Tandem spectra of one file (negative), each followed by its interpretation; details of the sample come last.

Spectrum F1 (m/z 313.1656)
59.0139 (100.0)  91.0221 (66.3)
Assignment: The ion is C16H25O6-. Another ion of the same compound would help confirm this. (p = 0.95). RT = 19.5 min Energy setting: 30.
Fragment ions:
59.0139 C2H3O2-

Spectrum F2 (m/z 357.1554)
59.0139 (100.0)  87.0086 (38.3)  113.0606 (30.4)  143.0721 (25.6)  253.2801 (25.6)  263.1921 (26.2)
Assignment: The ion is C17H25O8-. (p = 0.95). RT = 19.5 min Energy setting: 30.
Fragment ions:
143.0721 C7H11O3-
113.0606 C6H9O2-
87.0086 C3H3O3-
59.0139 C2H3O2-

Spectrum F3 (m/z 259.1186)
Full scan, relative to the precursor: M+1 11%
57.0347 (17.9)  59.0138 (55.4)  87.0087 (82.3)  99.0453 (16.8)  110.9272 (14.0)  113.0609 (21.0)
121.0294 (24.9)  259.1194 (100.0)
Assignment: The ion is C12H19O6-. (p = 1.00). RT = 19.5 min Energy setting: 30.
Fragment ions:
259.1194 precursor
121.0294 C7H5O2-
113.0609 C6H9O2-
99.0453 C5H7O2-
87.0087 C3H3O3-
59.0138 C2H3O2-
57.0347 C3H5O-

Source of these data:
Species: Caenorhabditis elegans
MS platform: Thermo Orbitrap ID-X Tribrid
Preparation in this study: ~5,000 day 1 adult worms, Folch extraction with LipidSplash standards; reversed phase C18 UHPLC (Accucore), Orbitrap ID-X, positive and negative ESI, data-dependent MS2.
Genotype: osm-8(dr170) mutant
Method: negative mode lipidomics, C18
Time: day 1 adult
Medium: NGM plates with OP50, 51 mM NaCl
Material: whole worms (day 1 adults)
Dataset: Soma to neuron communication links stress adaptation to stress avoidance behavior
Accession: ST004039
